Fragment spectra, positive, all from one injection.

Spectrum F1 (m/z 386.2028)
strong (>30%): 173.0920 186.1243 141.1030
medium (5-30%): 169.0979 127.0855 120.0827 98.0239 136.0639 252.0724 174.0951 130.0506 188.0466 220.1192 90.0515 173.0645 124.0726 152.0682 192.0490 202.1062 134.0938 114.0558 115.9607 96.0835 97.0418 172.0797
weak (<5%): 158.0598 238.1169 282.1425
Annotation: Likely formula C16H27N5O6 ([M+H]+, ion C16H28N5O6+). (p = 0.91). Retention 44 s.
Fragment ions: 282.1425 C13H20N3O4+ | 252.0724 C11H12N2O5+• | 238.1169 C11H16N3O3+ | 220.1192 C10H14N5O+ | 202.1062 C9H16NO4+ | 192.0490 C6H10NO6+ | 173.0920 C7H13N2O3+ | 158.0598 C10H8NO+ | 127.0855 C6H11N2O+ | 98.0239 C4H4NO2+
Structure candidates for C16H27N5O6 [M+H]+, most likely first: CC(C)C(NC(=O)C(N)CC(N)=O)C(=O)N1CCCC1C(=O)NCC(=O)O (in silico) (18%) | not listed (82%)

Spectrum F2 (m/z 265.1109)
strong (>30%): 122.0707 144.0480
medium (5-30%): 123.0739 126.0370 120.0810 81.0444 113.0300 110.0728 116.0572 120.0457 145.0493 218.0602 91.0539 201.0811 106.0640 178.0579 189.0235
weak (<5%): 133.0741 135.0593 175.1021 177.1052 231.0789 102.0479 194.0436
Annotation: The ion is C12H17N4OS+. Likely class: Diazines. (p = 0.99). Retention 48 s.
Fragment ions: 201.0811 C7H13N4OS+ (loss of C5H4) | 144.0480 C6H10NOS+ | 126.0370 C6H8NS+ | 122.0707 C6H8N3+ | 120.0810 C8H10N+ | 106.0640 C7H8N+ | 91.0539 C7H7+ | 81.0444 C4H5N2+

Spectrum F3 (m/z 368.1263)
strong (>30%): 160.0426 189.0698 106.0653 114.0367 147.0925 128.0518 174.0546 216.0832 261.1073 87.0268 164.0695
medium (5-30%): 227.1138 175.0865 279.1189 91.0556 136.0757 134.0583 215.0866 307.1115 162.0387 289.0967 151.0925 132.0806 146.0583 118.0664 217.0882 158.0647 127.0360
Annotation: Likely formula C16H21N3O5S ([M+H]+, ion C16H22N3O5S+). (p = 0.92). Retention 51 s.
Fragment ions: 307.1115 C15H19N2O3S+ (loss of CH3NO2) | 289.0967 C12H19NO5S+• | 227.1138 C11H17NO4+• | 216.0832 C13H14NS+ | 175.0865 C10H11N2O+ | 174.0546 C10H8NO2+ | 164.0695 C9H10NO2+ | 162.0387 C5H8NO5+ | 160.0426 C6H10NO2S+ | 136.0757 C8H10NO+ | 132.0806 C9H10N+ | 128.0518 C6H10NS+ | 114.0367 C5H8NS+ | 106.0653 C7H8N+ | 87.0268 C4H7S+
Structure candidates for C16H21N3O5S [M+H]+, most likely first: CC1(C)SC(C(NC(=O)C(N)c2ccccc2)C(=O)O)NC1C(=O)O (48%) | not listed (52%)

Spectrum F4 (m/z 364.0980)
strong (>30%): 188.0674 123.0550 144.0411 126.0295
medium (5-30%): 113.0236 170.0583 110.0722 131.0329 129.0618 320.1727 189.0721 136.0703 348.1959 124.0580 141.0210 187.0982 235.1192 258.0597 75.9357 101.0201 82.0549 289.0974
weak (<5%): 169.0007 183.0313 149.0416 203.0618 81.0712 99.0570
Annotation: Likely formula C12H17N3O10 ([M+H]+, ion C12H18N3O10+). Likely class: Organooxygen compounds. (p = 0.93). Retention 40 s.
Fragment ions: 258.0597 C10H12NO7+ | 131.0329 C5H7O4+ | 126.0295 C4H4N3O2+ | 123.0550 C6H7N2O+ | 113.0236 C5H5O3+
Structure candidates for C12H17N3O10 [M+H]+, most likely first: O=C(O)C1OC(OCCn2c([N+](=O)[O-])cnc2CO)C(O)C(O)C1O (48%) | O=C(O)C1OC(OCc2ncc([N+](=O)[O-])n2CCO)C(O)C(O)C1O (in silico) (8%) | not listed (44%)

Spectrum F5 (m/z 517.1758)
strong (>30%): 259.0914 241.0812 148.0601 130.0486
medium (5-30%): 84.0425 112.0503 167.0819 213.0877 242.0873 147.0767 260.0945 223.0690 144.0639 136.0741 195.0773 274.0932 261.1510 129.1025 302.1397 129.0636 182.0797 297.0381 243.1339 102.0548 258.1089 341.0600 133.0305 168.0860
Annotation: The ion is C20H29N4O12+. (p = 0.92). Retention 29 s.
Fragment ions: 341.0600 C13H13N2O9+ | 259.0914 C10H15N2O6+ | 243.1339 C11H19N2O4+ | 241.0812 C10H13N2O5+ | 167.0819 C8H11N2O2+ | 148.0601 C5H10NO4+ | 147.0767 C5H11N2O3+ | 129.1025 C6H13N2O+ | 112.0503 C4H6N3O+ | 102.0548 C4H8NO2+

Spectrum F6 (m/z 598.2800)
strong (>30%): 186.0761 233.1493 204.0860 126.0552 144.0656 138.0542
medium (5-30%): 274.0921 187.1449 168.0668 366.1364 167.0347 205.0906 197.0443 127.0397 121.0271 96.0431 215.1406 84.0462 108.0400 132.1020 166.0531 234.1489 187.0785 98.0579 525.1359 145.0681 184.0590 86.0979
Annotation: Likely formula C24H43N3O14 ([M+H]+, ion C24H44N3O14+). (p = 0.96). Retention 53 s.
Fragment ions: 274.0921 C11H16NO7+ | 234.1489 C14H20NO2+ | 233.1493 C10H21N2O4+ | 215.1406 C13H17N3+• | 204.0860 C8H14NO5+ | 197.0443 C9H9O5+ | 186.0761 C8H12NO4+ | 184.0590 C8H10NO4+ | 144.0656 C6H10NO3+ | 138.0542 C7H8NO2+ | 132.1020 C6H14NO2+ | 126.0552 C6H8NO2+
Structure candidates for C24H43N3O14 [M+H]+, most likely first: CCC(C)C(NC(=O)C(N)C(C)OC1OC(CO)C(O)C(OC2OC(CO)C(O)C(O)C2O)C1NC(C)=O)C(=O)O (in silico) (8%) | CC(=O)NC1C(OC(C)C(N)C(=O)NC(CC(C)C)C(=O)O)OC(CO)C(O)C1OC1OC(CO)C(O)C(O)C1O (in silico) (4%) | not listed (88%)

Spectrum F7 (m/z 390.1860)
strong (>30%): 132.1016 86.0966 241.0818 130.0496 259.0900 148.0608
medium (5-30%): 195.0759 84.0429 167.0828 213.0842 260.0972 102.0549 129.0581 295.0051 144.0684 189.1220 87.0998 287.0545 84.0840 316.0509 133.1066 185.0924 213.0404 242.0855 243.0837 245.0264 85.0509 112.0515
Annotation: Likely formula C16H27N3O8 ([M+H]+, ion C16H28N3O8+). (p = 0.96). Retention 27 s.
Fragment ions: 241.0818 C10H13N2O5+ | 195.0759 C9H11N2O3+ | 189.1220 C8H17N2O3+ | 185.0924 C8H13N2O3+ | 148.0608 C5H10NO4+ | 132.1016 C6H14NO2+ | 130.0496 C5H8NO3+ | 102.0549 C4H8NO2+ | 86.0966 C5H12N+
Structure candidates for C16H27N3O8 [M+H]+, most likely first: Glu-Glu-Ile, CCC(C)C(NC(=O)C(CCC(=O)O)NC(=O)C(N)CCC(=O)O)C(=O)O (13%) | Glu-Glu-Leu, CC(C)CC(NC(=O)C(CCC(=O)O)NC(=O)C(N)CCC(=O)O)C(=O)O (9%) | not listed (78%)

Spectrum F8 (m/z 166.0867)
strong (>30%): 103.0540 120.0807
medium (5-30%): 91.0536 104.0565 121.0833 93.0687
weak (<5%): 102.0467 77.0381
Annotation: Neutral formula C9H11NO2 ([M+H]+); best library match Phenylalanine, SMILES NC(Cc1ccccc1)C(=O)O. Retention 38 s.
Fragment ions: 120.0807 C8H10N+ phenylalanine immonium | 103.0540 C8H7+ (loss of CH5NO2) | 93.0687 C7H9+ from *Cc1ccccc1 | 91.0536 C7H7+ benzyl/tropylium

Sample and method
Organism: Mus musculus
Instrument: impact
Study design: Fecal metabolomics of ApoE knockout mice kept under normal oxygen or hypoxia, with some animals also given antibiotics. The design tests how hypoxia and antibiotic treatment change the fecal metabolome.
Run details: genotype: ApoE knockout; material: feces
Title: ApoE-Knockout Mice Hypoxia Antibiotics
Keywords: Fecal, Mouse, Hypoxia
Repository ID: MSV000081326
